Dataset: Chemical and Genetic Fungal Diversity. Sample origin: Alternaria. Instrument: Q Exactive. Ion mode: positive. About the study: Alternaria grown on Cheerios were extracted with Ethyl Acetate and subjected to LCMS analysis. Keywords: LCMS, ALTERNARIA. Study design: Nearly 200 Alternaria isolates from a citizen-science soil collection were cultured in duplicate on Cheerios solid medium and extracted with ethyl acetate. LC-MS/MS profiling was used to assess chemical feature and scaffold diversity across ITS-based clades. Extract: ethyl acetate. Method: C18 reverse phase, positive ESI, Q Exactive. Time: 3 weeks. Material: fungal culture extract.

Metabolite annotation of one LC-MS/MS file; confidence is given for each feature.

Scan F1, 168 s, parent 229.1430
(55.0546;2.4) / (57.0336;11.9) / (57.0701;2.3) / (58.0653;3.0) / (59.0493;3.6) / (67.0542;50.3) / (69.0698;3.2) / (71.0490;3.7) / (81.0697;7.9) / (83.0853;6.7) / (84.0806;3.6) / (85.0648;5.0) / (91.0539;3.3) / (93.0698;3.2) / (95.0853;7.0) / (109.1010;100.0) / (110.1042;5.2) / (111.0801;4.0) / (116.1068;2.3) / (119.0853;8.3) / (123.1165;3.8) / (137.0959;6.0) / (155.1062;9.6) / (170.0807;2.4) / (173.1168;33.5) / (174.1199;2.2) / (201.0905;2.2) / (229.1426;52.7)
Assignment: Ion C12H21O4+, likely [M+H]+ of C12H20O4; structure open. (p = 0.95).
Annotated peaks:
229.1426 precursor
173.1168 C9H17O3+ (loss of C3H4O)
155.1062 C9H15O2+ (loss of C3H6O2)
137.0959 C9H13O+ (loss of C3H8O3)
119.0853 C9H11+ (loss of C3H10O4)
111.0801 C7H11O+ (loss of C5H10O3)
109.1010 C8H13+ (loss of C4H8O4)
95.0853 C7H11+ (loss of C5H10O4)
85.0648 C5H9O+ (loss of C7H12O3)
83.0853 C6H11+ (loss of C6H10O4)
81.0697 C6H9+ (loss of C6H12O4)
67.0542 C5H7+ (loss of C7H14O4)
57.0336 C3H5O+ (loss of C9H16O3)

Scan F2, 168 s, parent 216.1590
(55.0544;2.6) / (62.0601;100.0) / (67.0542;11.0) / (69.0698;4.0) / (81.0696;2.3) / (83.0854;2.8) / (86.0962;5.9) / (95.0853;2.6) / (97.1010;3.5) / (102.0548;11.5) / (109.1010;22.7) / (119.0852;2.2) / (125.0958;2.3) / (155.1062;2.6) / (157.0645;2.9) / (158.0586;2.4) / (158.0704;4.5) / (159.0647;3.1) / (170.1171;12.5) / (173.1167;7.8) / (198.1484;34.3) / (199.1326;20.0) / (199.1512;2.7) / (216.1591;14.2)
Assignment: Ion C11H22NO3+, likely [M+H]+ of C11H21NO3; structure open. (p = 0.96).
Annotated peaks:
216.1591 precursor
199.1326 C11H19O3+ (loss of NH3)
198.1484 C11H20NO2+ (loss of H2O)
173.1167 C9H17O3+ (loss of C2H5N)
170.1171 C9H16NO2+ (loss of C2H6O)
109.1010 C8H13+ (loss of C3H9NO3)
102.0548 C4H8NO2+ (loss of C7H14O)
86.0962 C5H12N+ (loss of C6H10O3)
69.0698 C5H9+ (loss of C6H13NO3)
67.0542 C5H7+ (loss of C6H15NO3)
62.0601 C2H8NO+ (loss of C9H14O2)
Ranked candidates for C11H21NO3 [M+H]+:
O=CCCCCCCCC(=O)NCCO (in silico), p=0.11
CC(=O)CCCCCCC(=O)NCCO (in silico), p=0.07
something else, p=0.82

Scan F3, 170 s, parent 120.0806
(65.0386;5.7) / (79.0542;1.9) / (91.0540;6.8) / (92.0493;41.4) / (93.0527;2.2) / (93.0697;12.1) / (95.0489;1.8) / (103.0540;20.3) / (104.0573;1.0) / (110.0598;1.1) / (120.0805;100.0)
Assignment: The ion is C8H10N+. (p = 1.00).
Annotated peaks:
120.0805 precursor
103.0540 C8H7+ (loss of NH3)
93.0697 C7H9+ (loss of HCN)
92.0493 C6H6N+ (loss of C2H4)
91.0540 C7H7+ (loss of CH3N)
79.0542 C6H7+ (loss of C2H3N)
65.0386 C5H5+ (loss of C3H5N)

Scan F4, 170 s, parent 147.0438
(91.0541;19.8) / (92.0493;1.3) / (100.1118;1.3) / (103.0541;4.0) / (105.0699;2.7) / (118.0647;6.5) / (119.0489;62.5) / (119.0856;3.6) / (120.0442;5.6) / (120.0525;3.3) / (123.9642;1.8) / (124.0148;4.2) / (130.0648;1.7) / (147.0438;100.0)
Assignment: The ion is C9H7O2+. (p = 1.00).
Annotated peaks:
147.0438 precursor
119.0489 C8H7O+ (loss of CO)
103.0541 C8H7+ (loss of CO2)
91.0541 C7H7+ (loss of C2O2)

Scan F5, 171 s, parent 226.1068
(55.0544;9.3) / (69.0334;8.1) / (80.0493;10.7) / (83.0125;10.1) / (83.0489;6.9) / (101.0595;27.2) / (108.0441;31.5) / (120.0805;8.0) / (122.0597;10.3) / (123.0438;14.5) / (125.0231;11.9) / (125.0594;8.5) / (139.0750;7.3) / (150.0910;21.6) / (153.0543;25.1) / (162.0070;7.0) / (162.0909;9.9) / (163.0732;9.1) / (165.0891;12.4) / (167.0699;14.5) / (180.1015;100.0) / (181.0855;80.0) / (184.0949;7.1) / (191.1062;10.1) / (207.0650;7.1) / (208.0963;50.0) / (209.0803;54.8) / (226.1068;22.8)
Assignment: Ion C11H16NO4+, likely [M+H]+ of C11H15NO4; structure open. (p = 0.91).
Annotated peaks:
226.1068 precursor
209.0803 C11H13O4+ (loss of NH3)
208.0963 C11H14NO3+ (loss of H2O)
181.0855 C10H13O3+ (loss of CH3NO)
180.1015 C10H14NO2+ (loss of CH2O2)
167.0699 C9H11O3+ (loss of C2H5NO)
162.0909 C10H12NO+ (loss of CH2O2 + H2O)
153.0543 C8H9O3+ (loss of C3H7NO)
150.0910 C9H12NO+ (loss of C2H4O3)
139.0750 C8H11O2+ (loss of C3H5NO2)
125.0594 C7H9O2+ (loss of C4H7NO2)
125.0231 C6H5O3+ (loss of C5H11NO)
123.0438 C7H7O2+ (loss of C4H9NO2)
122.0597 C7H8NO+ (loss of C4H8O3)
120.0805 C8H10N+ (loss of C3H6O4)
108.0441 C6H6NO+ (loss of C5H10O3)
101.0595 C5H9O2+ (loss of C6H7NO2)
83.0489 C5H7O+ (loss of C6H9NO3)
83.0125 C4H3O2+ (loss of C7H13NO2)
80.0493 C5H6N+ (loss of C6H10O4)
69.0334 C4H5O+ (loss of C7H11NO3)
55.0544 C4H7+ (loss of C7H9NO4)
Ranked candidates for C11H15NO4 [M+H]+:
5-[2-formyl-5-(hydroxymethyl)pyrrol-1-yl]pentanoic acid, O=Cc1ccc(CO)n1CCCCC(=O)O (in silico), p=0.11
something else, p=0.89

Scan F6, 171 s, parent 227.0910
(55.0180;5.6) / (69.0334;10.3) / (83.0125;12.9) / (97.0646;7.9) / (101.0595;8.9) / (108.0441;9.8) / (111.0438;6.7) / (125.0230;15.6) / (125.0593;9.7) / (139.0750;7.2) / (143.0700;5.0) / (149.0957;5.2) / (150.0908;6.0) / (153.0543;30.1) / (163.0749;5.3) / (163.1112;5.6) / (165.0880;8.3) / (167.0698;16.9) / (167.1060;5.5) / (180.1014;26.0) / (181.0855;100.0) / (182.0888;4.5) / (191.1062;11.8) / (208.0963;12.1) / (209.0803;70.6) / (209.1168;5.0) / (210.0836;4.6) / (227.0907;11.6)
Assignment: Ion C11H15O5+, likely [M+H]+ of C11H14O5; structure open. (p = 1.00).
Annotated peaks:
227.0907 precursor
209.0803 C11H13O4+ (loss of H2O)
181.0855 C10H13O3+ (loss of CH2O2)
167.0698 C9H11O3+ (loss of C2H4O2)
163.0749 C10H11O2+ (loss of CH2O2 + H2O)
153.0543 C8H9O3+ (loss of C3H6O2)
149.0957 C10H13O+ (loss of CH2O4)
143.0700 C7H11O3+ (loss of C4H4O2)
139.0750 C8H11O2+ (loss of C3H4O3)
125.0593 C7H9O2+ (loss of C4H6O3)
125.0230 C6H5O3+ (loss of C5H10O2)
111.0438 C6H7O2+ (loss of C5H8O3)
101.0595 C5H9O2+ (loss of C6H6O3)
97.0646 C6H9O+ (loss of C5H6O4)
83.0125 C4H3O2+ (loss of C7H12O3)
69.0334 C4H5O+ (loss of C7H10O4)
55.0180 C3H3O+ (loss of C8H12O4)

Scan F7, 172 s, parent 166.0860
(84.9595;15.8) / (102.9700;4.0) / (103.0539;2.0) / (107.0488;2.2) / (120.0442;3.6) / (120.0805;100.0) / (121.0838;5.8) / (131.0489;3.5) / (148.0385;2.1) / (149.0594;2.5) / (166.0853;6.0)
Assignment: The ion is C9H12NO2+. Possibly formed in the source. (p = 1.00).
Annotated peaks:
166.0853 precursor
120.0805 C8H10N+ (loss of CH2O2)

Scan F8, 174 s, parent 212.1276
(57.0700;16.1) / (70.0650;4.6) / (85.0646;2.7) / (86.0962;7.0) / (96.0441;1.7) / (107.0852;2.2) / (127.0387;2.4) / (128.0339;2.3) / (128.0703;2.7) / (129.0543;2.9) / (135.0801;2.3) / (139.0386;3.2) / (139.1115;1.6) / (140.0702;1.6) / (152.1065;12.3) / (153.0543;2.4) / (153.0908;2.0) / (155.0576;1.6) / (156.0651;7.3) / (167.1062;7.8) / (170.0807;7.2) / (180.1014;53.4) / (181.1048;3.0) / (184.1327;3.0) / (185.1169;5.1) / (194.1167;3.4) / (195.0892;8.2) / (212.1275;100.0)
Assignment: The ion is C11H18NO3+. (p = 1.00).
Annotated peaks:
212.1275 precursor
194.1167 C11H16NO2+ (loss of H2O)
185.1169 C10H17O3+ (loss of HCN)
184.1327 C10H18NO2+ (loss of CO)
180.1014 C10H14NO2+ (loss of CH4O)
170.0807 C8H12NO3+ (loss of C3H6)
167.1062 C10H15O2+ (loss of CH3NO)
156.0651 C7H10NO3+ (loss of C4H8)
153.0543 C8H9O3+ (loss of C3H9N)
152.1065 C9H14NO+ (loss of C2H4O2)
139.0386 C7H7O3+ (loss of C4H11N)
135.0801 C9H11O+ (loss of C2H7NO2)
129.0543 C6H9O3+ (loss of C5H9N)
128.0703 C6H10NO2+ (loss of C5H8O)
128.0339 C5H6NO3+ (loss of C6H12)
127.0387 C6H7O3+ (loss of C5H11N)
107.0852 C8H11+ (loss of C3H7NO3)
86.0962 C5H12N+ (loss of C6H6O3)
85.0646 C5H9O+ (loss of C6H9NO2)
70.0650 C4H8N+ (loss of C7H10O3)
57.0700 C4H9+ (loss of C7H9NO3)

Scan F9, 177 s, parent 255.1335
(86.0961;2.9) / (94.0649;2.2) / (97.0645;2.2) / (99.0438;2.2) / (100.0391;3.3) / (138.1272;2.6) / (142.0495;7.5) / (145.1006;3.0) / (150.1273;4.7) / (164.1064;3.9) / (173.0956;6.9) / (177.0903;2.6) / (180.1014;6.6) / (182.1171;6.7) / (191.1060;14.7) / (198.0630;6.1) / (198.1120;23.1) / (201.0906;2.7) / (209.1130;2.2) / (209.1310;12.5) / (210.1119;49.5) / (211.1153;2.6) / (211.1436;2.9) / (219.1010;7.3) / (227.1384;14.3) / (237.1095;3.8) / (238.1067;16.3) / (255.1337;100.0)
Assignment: Ion C12H19N2O4+, likely [M+H]+ of C12H18N2O4; structure open. (p = 0.86).
Annotated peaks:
255.1337 precursor
238.1067 C12H16NO4+ (loss of NH3)
227.1384 C11H19N2O3+ (loss of CO)
211.1436 C11H19N2O2+ (loss of CO2)
210.1119 C11H16NO3+ (loss of CH3NO)
198.1120 C10H16NO3+ (loss of C2H3NO)
198.0630 C8H10N2O4+•
182.1171 C10H16NO2+ (loss of C2H3NO2)
180.1014 C10H14NO2+ (loss of C2H5NO2)
177.0903 C11H13O2+ (loss of CH6N2O2)
164.1064 C10H14NO+ (loss of C2H5NO3)
150.1273 C10H16N+ (loss of C2H3NO4)
145.1006 C11H13+ (loss of CH6N2O4)
142.0495 C6H8NO3+ (loss of C6H11NO)
138.1272 C9H16N+ (loss of C3H3NO4)
100.0391 C4H6NO2+ (loss of C8H13NO2)
99.0438 C5H7O2+ (loss of C7H12N2O2)
97.0645 C6H9O+ (loss of C6H10N2O3)
94.0649 C6H8N+ (loss of C6H11NO4)
86.0961 C5H12N+ (loss of C7H7NO4)

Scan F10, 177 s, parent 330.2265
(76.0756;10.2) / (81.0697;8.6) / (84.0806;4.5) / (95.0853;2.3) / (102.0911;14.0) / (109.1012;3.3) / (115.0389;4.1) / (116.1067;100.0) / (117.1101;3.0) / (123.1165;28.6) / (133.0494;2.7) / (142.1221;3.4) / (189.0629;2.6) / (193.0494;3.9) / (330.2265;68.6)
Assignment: Ion C17H32NO5+, likely [M+H]+ of C17H31NO5; structure open. (p = 0.95).
Annotated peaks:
330.2265 precursor
123.1165 C9H15+
116.1067 C6H14NO+
115.0389 C5H7O3+
102.0911 C5H12NO+
84.0806 C5H10N+
81.0697 C6H9+
76.0756 C3H10NO+
Ranked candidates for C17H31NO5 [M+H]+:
COCCN1C(C)(C)CC(OC(=O)CCCC(=O)O)CC1(C)C (in silico), p=0.09
COCCN1C(C)(C)CC(OC(=O)CCC(=O)OC)CC1(C)C (in silico), p=0.06
something else, p=0.85

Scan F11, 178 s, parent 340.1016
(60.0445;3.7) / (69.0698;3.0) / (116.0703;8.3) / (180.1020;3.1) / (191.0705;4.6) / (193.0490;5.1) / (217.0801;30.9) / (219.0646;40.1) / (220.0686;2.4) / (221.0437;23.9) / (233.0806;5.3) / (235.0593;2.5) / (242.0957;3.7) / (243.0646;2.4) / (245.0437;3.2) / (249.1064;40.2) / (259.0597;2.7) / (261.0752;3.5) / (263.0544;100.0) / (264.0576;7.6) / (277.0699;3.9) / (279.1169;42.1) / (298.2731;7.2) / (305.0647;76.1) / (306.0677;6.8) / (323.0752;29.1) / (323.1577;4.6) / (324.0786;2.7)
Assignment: Ion C15H18NO8+, likely [M+NH4]+ of C15H14O8; structure open. (p = 0.97).
Annotated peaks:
323.0752 C15H15O8+ (loss of NH3)
305.0647 C15H13O7+ (loss of H2O + NH3)
263.0544 C13H11O6+ (loss of C2H7NO2)
233.0806 C13H13O4+ (loss of C2H5NO4)
221.0437 C11H9O5+ (loss of C4H9NO3)
219.0646 C12H11O4+ (loss of C3H7NO4)
193.0490 C10H9O4+ (loss of C5H9NO4)
191.0705 C11H11O3+ (loss of C4H7NO5)

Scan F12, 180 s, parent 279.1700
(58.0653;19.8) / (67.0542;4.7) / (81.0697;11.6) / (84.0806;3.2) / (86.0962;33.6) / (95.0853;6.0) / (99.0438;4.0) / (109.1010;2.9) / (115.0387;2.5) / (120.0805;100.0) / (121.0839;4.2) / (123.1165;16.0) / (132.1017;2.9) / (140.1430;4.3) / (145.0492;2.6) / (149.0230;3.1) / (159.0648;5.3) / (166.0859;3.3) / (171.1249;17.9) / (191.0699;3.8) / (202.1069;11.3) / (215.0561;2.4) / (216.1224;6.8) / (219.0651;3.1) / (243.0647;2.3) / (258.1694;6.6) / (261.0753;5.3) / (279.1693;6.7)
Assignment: Ion C15H23N2O3+, likely [M+H]+ of C15H22N2O3; structure open. Class: Carboxylic acids and derivatives. (p = 0.99).
Annotated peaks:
279.1693 precursor
140.1430 C9H18N+ (loss of C6H5NO3)
123.1165 C9H15+ (loss of C6H8N2O3)
120.0805 C8H10N+ (loss of C7H13NO3)
95.0853 C7H11+ (loss of C8H12N2O3)
86.0962 C5H12N+ (loss of C10H11NO3)
81.0697 C6H9+ (loss of C9H14N2O3)
67.0542 C5H7+
58.0653 C3H8N+

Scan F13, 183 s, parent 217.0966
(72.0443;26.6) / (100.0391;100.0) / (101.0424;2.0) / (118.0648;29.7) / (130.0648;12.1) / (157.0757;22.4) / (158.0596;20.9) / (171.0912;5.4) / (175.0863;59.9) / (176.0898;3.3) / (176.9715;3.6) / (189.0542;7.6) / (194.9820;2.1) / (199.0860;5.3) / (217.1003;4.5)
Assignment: The ion is C12H13N2O2+. (p = 1.00).
Annotated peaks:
199.0860 C12H11N2O+ (loss of H2O)
175.0863 C10H11N2O+ (loss of C2H2O)
171.0912 C11H11N2+ (loss of CH2O2)
158.0596 C10H8NO+ (loss of C2H5NO)
157.0757 C10H9N2+ (loss of C2H4O2)
130.0648 C9H8N+ (loss of C3H5NO2)
118.0648 C8H8N+ (loss of C4H5NO2)
100.0391 C4H6NO2+ (loss of C8H7N)
72.0443 C3H6NO+ (loss of C9H7NO)

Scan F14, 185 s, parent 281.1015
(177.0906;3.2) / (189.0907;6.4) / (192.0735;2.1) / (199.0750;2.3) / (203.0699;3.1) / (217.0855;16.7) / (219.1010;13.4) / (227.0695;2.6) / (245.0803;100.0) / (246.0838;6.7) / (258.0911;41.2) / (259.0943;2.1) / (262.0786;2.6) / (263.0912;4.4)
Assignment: Ion C14H17O6+, likely [M+H]+ of C14H16O6; structure open. (p = 0.98).
Annotated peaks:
263.0912 C14H15O5+ (loss of H2O)
245.0803 C14H13O4+ (loss of 2 H2O)
219.1010 C13H15O3+ (loss of CH2O3)
217.0855 C13H13O3+ (loss of CH2O2 + H2O)
189.0907 C12H13O2+ (loss of C2H4O4)

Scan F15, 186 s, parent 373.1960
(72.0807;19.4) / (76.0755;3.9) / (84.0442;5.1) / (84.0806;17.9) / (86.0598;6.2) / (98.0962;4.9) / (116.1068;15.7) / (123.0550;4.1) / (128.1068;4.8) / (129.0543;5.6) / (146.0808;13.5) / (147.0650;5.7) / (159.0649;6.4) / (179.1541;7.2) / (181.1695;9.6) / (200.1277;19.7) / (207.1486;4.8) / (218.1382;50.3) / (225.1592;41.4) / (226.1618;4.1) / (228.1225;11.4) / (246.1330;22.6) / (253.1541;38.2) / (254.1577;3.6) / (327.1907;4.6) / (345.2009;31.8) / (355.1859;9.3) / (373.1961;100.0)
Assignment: Ion C17H29N2O7+, likely [M+H]+ of C17H28N2O7; structure open. (p = 0.85).
Annotated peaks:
373.1961 precursor
355.1859 C17H27N2O6+ (loss of H2O)
345.2009 C16H29N2O6+ (loss of CO)
327.1907 C16H27N2O5+ (loss of CH2O2)
253.1541 C13H21N2O3+ (loss of C4H8O4)
246.1330 C11H20NO5+ (loss of C6H9NO2)
228.1225 C11H18NO4+ (loss of C6H11NO3)
225.1592 C12H21N2O2+ (loss of C5H8O5)
218.1382 C10H20NO4+ (loss of C7H9NO3)
207.1486 C12H19N2O+ (loss of C5H10O6)
200.1277 C10H18NO3+ (loss of C7H11NO4)
181.1695 C11H21N2+ (loss of C6H8O7)
179.1541 C11H19N2+ (loss of C6H10O7)
159.0649 C7H11O4+
147.0650 C6H11O4+
146.0808 C6H12NO3+
129.0543 C6H9O3+
128.1068 C7H14NO+
123.0550 C6H7N2O+
116.1068 C6H14NO+
98.0962 C6H12N+
86.0598 C4H8NO+
84.0806 C5H10N+
84.0442 C4H6NO+
76.0755 C3H10NO+
72.0807 C4H10N+

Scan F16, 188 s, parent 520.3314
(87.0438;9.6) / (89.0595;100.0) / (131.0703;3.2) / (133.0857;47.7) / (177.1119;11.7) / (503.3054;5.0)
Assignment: [M+NH4]+, C22H46O12, OCCOCCOCCOCCOCCOCCOCCOCCOCCOCCOCCO, undecaethylene glycol [level 2] Stereochemistry is not determined.
Annotated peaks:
503.3054 C22H47O12+ (loss of NH3)
177.1119 C8H17O4+
133.0857 C6H13O3+
131.0703 C6H11O3+
89.0595 C4H9O2+
87.0438 C4H7O2+

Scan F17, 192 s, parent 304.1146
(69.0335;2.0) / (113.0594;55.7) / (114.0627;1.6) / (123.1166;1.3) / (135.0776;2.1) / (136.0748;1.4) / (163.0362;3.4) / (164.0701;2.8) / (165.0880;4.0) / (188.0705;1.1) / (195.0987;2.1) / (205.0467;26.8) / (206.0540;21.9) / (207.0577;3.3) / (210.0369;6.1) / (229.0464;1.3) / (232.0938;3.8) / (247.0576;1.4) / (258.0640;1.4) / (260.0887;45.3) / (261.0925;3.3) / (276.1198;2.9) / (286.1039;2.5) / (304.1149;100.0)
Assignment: Ion C14H19NNaO5+, likely [M+Na]+ of C14H19NO5; structure open. (p = 0.93).
Annotated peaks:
304.1149 precursor
286.1039 C14H17NNaO4+ (loss of H2O)
276.1198 C13H19NNaO4+ (loss of CO)
260.0887 C12H15NNaO4+ (loss of C2H4O)
232.0938 C11H15NNaO3+ (loss of C3H4O2)
210.0369 C7H9NNaO5+ (loss of C7H10)
206.0540 C9H11NaO4+•
205.0467 C9H10NaO4+ (loss of C5H9NO)
165.0880 C8H14NaO2+ (loss of C6H5NO3)
164.0701 C9H10NO2+ (loss of C5H9NaO3)
163.0362 C7H8NaO3+ (loss of C7H11NO2)
113.0594 C6H9O2+ (loss of C8H10NNaO3)

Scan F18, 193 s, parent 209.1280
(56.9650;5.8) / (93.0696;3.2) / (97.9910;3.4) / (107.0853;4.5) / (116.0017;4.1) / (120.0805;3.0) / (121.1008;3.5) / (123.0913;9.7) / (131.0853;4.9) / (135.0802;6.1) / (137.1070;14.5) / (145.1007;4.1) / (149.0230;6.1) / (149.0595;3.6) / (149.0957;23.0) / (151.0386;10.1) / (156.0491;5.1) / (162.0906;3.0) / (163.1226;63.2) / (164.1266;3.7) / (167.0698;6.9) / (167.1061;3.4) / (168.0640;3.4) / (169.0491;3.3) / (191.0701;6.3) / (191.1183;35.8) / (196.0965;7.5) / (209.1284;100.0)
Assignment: The ion is C11H17N2O2+. (p = 0.98).
Annotated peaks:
209.1284 precursor
191.1183 C11H15N2O+ (loss of H2O)
167.1061 C10H15O2+ (loss of CH2N2)
163.1226 C10H15N2+ (loss of CH2O2)
162.0906 C10H12NO+ (loss of CH5NO)
149.0957 C10H13O+ (loss of CH4N2O)
149.0595 C9H9O2+ (loss of C2H8N2)
137.1070 C8H13N2+ (loss of C3H4O2)
135.0802 C9H11O+ (loss of C2H6N2O)
131.0853 C10H11+ (loss of CH6N2O2)
123.0913 C7H11N2+ (loss of C4H6O2)
121.1008 C9H13+ (loss of C2H4N2O2)
120.0805 C8H10N+ (loss of C3H7NO2)
107.0853 C8H11+ (loss of C3H6N2O2)
93.0696 C7H9+ (loss of C4H8N2O2)

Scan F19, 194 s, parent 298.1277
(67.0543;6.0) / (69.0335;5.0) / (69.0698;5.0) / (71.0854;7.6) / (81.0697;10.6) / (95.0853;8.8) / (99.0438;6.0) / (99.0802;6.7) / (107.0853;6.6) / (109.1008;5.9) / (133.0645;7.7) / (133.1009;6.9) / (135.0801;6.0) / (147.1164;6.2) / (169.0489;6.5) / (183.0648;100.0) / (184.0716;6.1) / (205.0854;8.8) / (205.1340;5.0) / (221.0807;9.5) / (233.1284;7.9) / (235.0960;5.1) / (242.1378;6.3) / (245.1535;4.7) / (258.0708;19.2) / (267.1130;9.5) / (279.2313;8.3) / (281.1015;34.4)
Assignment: The ion is C14H20NO6+. (p = 0.95).
Annotated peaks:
281.1015 C14H17O6+ (loss of NH3)
242.1378 C12H20NO4+ (loss of C2O2)
235.0960 C13H15O4+ (loss of CH5NO2)
221.0807 C12H13O4+ (loss of C2H7NO2)
205.0854 C12H13O3+ (loss of C2H7NO3)
183.0648 C9H11O4+ (loss of C5H9NO2)
169.0489 C8H9O4+ (loss of C6H11NO2)
147.1164 C11H15+ (loss of C3H5NO6)
135.0801 C9H11O+ (loss of C5H9NO5)
133.1009 C10H13+ (loss of C4H7NO6)
133.0645 C9H9O+ (loss of C5H11NO5)
109.1008 C8H13+ (loss of C6H7NO6)
107.0853 C8H11+ (loss of C6H9NO6)
99.0802 C6H11O+ (loss of C8H9NO5)
99.0438 C5H7O2+ (loss of C9H13NO4)
95.0853 C7H11+
81.0697 C6H9+
71.0854 C5H11+
69.0698 C5H9+
69.0335 C4H5O+
67.0543 C5H7+

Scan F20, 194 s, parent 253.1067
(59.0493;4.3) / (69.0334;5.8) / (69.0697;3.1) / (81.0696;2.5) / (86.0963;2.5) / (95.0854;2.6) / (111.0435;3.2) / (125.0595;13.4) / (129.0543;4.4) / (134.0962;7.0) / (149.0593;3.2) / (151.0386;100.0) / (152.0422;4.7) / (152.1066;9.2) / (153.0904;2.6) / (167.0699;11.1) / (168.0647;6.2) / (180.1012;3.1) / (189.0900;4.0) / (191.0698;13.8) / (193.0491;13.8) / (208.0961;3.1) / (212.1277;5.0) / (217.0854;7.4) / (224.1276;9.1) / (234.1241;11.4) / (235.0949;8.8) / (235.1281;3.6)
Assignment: Ion C13H17O5+, likely [M+H]+ of C13H16O5; structure open. Class: Organooxygen compounds. (p = 0.96).
Annotated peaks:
217.0854 C13H13O3+ (loss of 2 H2O)
193.0491 C10H9O4+ (loss of C3H8O)
191.0698 C11H11O3+ (loss of C2H6O2)
167.0699 C9H11O3+ (loss of C4H6O2)
151.0386 C8H7O3+ (loss of C5H10O2)
129.0543 C6H9O3+ (loss of C7H8O2)
125.0595 C7H9O2+ (loss of C6H8O3)
69.0334 C4H5O+ (loss of C9H12O4)
59.0493 C3H7O+ (loss of C10H10O4)

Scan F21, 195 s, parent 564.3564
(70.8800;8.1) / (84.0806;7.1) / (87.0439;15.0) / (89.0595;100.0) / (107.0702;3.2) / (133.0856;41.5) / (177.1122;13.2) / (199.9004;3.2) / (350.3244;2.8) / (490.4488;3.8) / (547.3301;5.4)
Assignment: dodecaethylene glycol, OCCOCCOCCOCCOCCOCCOCCOCCOCCOCCOCCOCCO; C24H50O13, [M+NH4]+. No standard was run. Class: Organooxygen compounds. (p = 0.96).
Annotated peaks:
547.3301 C24H51O13+ (loss of NH3)
177.1122 C8H17O4+
133.0856 C6H13O3+
89.0595 C4H9O2+
87.0439 C4H7O2+
Ranked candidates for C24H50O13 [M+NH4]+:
dodecaethylene glycol, OCCOCCOCCOCCOCCOCCOCCOCCOCCOCCOCCOCCO, p=0.96
something else, p=0.04

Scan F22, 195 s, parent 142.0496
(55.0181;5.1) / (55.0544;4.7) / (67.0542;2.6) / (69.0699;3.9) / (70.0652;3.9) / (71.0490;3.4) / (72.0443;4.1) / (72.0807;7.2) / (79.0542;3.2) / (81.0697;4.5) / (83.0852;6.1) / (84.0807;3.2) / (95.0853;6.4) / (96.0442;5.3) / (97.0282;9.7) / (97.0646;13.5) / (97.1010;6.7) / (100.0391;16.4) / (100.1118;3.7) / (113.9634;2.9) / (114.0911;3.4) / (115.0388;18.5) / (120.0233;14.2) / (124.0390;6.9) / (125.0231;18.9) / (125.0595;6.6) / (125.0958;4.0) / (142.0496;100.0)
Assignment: The ion is C6H8NO3+. (p = 0.99).
Annotated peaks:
142.0496 precursor
125.0231 C6H5O3+ (loss of NH3)
124.0390 C6H6NO2+ (loss of H2O)
115.0388 C5H7O3+ (loss of HCN)
100.0391 C4H6NO2+ (loss of C2H2O)
97.0282 C5H5O2+ (loss of CH3NO)
96.0442 C5H6NO+ (loss of CH2O2)
72.0443 C3H6NO+ (loss of C3H2O2)
71.0490 C4H7O+ (loss of C2HNO2)
70.0652 C4H8N+ (loss of C2O3)
67.0542 C5H7+ (loss of CHNO3)
55.0544 C4H7+ (loss of C2HNO3)
55.0181 C3H3O+ (loss of C3H5NO2)
